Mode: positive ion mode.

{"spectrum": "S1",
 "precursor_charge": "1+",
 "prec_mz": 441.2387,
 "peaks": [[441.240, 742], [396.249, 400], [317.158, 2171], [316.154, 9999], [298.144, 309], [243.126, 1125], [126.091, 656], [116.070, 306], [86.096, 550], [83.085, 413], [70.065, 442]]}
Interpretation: Unassigned. It comes off at 2.7 min.

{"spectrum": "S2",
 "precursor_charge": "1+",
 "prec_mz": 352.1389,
 "peaks": [[352.139, 925, "precursor"], [336.124, 732], [335.131, 864], [334.128, 5834, "C17H20NO6+"], [316.117, 1148, "C17H18NO5+"], [292.117, 791, "C15H18NO5+"], [262.107, 1465, "C14H16NO4+"], [260.092, 774, "C14H14NO4+"], [253.118, 1316], [235.144, 880], [224.091, 851, "C11H14NO4+"], [222.113, 676, "C12H16NO3+"], [209.101, 1277], [208.097, 9999, "C11H14NO3+"], [196.098, 901, "C10H14NO3+"], [140.071, 788, "C7H10NO2+"], [130.087, 655, "C6H12NO2+"], [116.071, 1518, "C5H10NO2+"], [112.076, 620, "C6H10NO+"], [101.060, 1704, "C5H9O2+"], [100.076, 1005, "C5H10NO+"], [86.097, 1832, "C5H12N+"], [84.081, 1791, "C5H10N+"], [83.049, 646, "C5H7O+"], [81.034, 783, "C5H5O+"], [72.081, 910, "C4H10N+"], [70.065, 1678, "C4H8N+"], [55.055, 1161, "C4H7+"]]}
Interpretation: Ion C17H22NO7+, likely [M+H]+ of C17H21NO7; structure open. It comes off at 2.2 min.

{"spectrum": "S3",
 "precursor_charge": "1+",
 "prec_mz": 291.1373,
 "peaks": [[291.137, 8925, "precursor"], [274.144, 987], [274.130, 598], [274.107, 2075], [273.126, 4174, "C12H21N2O3S+"], [255.116, 728, "C12H19N2O2S+"], [237.105, 1515, "C12H17N2OS+"], [229.100, 956, "C10H17N2O2S+"], [175.062, 691], [174.059, 7900, "C7H12NO2S+"], [156.048, 4875, "C7H10NOS+"], [146.064, 5458, "C6H12NOS+"], [140.071, 602, "C7H10NO2+"], [130.087, 2178, "C6H12NO2+"], [128.053, 8202, "C6H10NS+"], [118.086, 4199, "C5H12NO2+"], [116.071, 5058, "C5H10NO2+"], [114.037, 843, "C5H8NS+"], [112.076, 1994, "C6H10NO+"], [102.037, 1810, "C4H8NS+"], [101.060, 9999, "C5H9O2+"], [100.076, 1682, "C5H10NO+"], [96.081, 825, "C6H10N+"], [88.076, 1213, "C4H10NO+"], [88.022, 881, "C3H6NS+"], [84.081, 1067, "C5H10N+"], [70.065, 1849, "C4H8N+"], [55.055, 1352, "C4H7+"]]}
Interpretation: Formula only (level 4): C12H22N2O4S, [M+H]+. It comes off at 2.1 min.

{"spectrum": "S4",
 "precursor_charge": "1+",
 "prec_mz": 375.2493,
 "peaks": [[259.144, 592, "C15H19N2O2+"], [189.132, 464], [188.128, 3523, "C9H18NO3+"], [171.121, 1142], [170.118, 9999, "C9H16NO2+"], [157.105, 339], [156.102, 3581, "C8H14NO2+"], [140.107, 762, "C8H14NO+"], [139.095, 341], [138.092, 3794, "C8H12NO+"], [116.071, 549, "C5H10NO2+"], [110.097, 883, "C7H12N+"], [110.060, 471, "C6H8NO+"], [101.060, 308], [86.096, 603, "C5H12N+"], [70.065, 380]]}
Interpretation: Composition C18H35N2O6+; not identified further. It comes off at 2.6 min.

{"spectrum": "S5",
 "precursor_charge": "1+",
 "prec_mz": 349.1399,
 "peaks": [[349.140, 1368, "precursor"], [332.132, 1971], [331.129, 9999, "C17H19N2O5+"], [285.123, 902, "C16H17N2O3+"], [271.108, 3300, "C15H15N2O3+"], [257.092, 847, "C14H13N2O3+"], [255.085, 1559], [254.081, 8402, "C15H12NO3+"], [253.130, 1059], [249.123, 2786, "C13H17N2O3+"], [243.076, 861, "C13H11N2O3+"], [230.118, 896, "C14H16NO2+"], [224.128, 970, "C12H18NO3+"], [212.107, 1339, "C14H14NO+"], [208.076, 3446, "C14H10NO+"], [190.098, 852], [182.082, 2170, "C9H12NO3+"], [170.081, 2024, "C8H12NO3+"], [165.103, 913, "C9H13N2O+"], [120.081, 1327, "C8H10N+"], [116.071, 2218, "C5H10NO2+"], [101.060, 1565, "C5H9O2+"], [86.097, 2196, "C5H12N+"], [84.081, 1806, "C5H10N+"], [83.049, 897, "C5H7O+"], [72.081, 1120, "C4H10N+"], [70.065, 3041, "C4H8N+"], [55.055, 1211, "C4H7+"]]}
Interpretation: Ion C17H21N2O6+; neutral C17H20N2O6, RDBE 9; structure open. It comes off at 2.4 min.

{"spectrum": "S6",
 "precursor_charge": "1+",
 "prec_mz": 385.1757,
 "peaks": [[385.176, 9999, "precursor"], [367.165, 634, "C21H23N2O4+"], [339.191, 307], [285.123, 1090, "C16H17N2O3+"], [267.113, 1229, "C16H15N2O2+"], [249.103, 472, "C16H13N2O+"], [239.118, 372, "C15H15N2O+"], [180.102, 668, "C10H14NO2+"], [164.071, 381, "C9H10NO2+"], [157.061, 398, "C6H9N2O3+"], [151.087, 359, "C8H11N2O+"], [130.087, 504, "C6H12NO2+"], [126.092, 1215, "C7H12NO+"], [123.081, 333, "C8H11O+"], [116.071, 1031, "C5H10NO2+"], [109.065, 330, "C7H9O+"], [101.060, 1114, "C5H9O2+"], [100.076, 351, "C5H10NO+"], [95.049, 568, "C6H7O+"], [86.097, 1455, "C5H12N+"], [85.065, 415, "C5H9O+"], [84.081, 820, "C5H10N+"], [83.086, 385, "C6H11+"], [83.049, 309, "C5H7O+"], [81.034, 459, "C5H5O+"], [72.081, 552, "C4H10N+"], [70.065, 1116, "C4H8N+"], [55.055, 1145, "C4H7+"]]}
Interpretation: Best ion formula, uncertain: C21H25N2O5+. It comes off at 2.7 min.

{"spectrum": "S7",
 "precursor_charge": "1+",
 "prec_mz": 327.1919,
 "peaks": [[327.191, 9999, "precursor"], [310.129, 542], [297.087, 937], [282.160, 969], [281.186, 710, "C15H25N2O3+"], [281.149, 530, "C14H21N2O4+"], [267.117, 659], [265.155, 1506, "C14H21N2O3+"], [251.139, 724, "C13H19N2O3+"], [210.076, 634, "C10H12NO4+"], [183.092, 712], [180.102, 530, "C10H14NO2+"], [167.064, 598], [165.103, 677, "C9H13N2O+"], [152.107, 983, "C9H14NO+"], [127.050, 5366, "C5H7N2O2+"], [126.092, 660, "C7H12NO+"], [120.081, 713, "C8H10N+"], [116.071, 790, "C5H10NO2+"], [101.060, 2041, "C5H9O2+"], [100.076, 832, "C5H10NO+"], [86.096, 1272, "C5H12N+"], [84.081, 920, "C5H10N+"], [83.049, 543], [81.045, 2788, "C4H5N2+"], [72.081, 809, "C4H10N+"], [70.065, 1011, "C4H8N+"], [55.055, 1009, "C4H7+"]]}
Interpretation: Best ion formula, uncertain: C16H27N2O5+. It comes off at 2.6 min.

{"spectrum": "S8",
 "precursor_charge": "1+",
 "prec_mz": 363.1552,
 "peaks": [[363.156, 1186, "precursor"], [345.145, 1263, "C18H21N2O5+"], [335.160, 327], [317.149, 727, "C17H21N2O4+"], [303.134, 876, "C16H19N2O4+"], [275.139, 1071, "C15H19N2O3+"], [263.139, 776, "C14H19N2O3+"], [196.097, 307], [195.085, 1060], [194.082, 9999, "C10H12NO3+"], [168.065, 341], [167.090, 574], [167.071, 401, "C9H11O3+"], [166.086, 5195, "C9H12NO2+"], [153.074, 368], [152.071, 4226, "C8H10NO2+"], [136.076, 522, "C8H10NO+"], [126.092, 370], [124.076, 546, "C7H10NO+"], [101.060, 445, "C5H9O2+"], [86.097, 364], [84.081, 464, "C5H10N+"], [81.034, 511, "C5H5O+"], [70.065, 382], [55.055, 368]]}
Interpretation: Ion C18H23N2O6+, likely [M+H]+ of C18H22N2O6; structure open. It comes off at 2.7 min.

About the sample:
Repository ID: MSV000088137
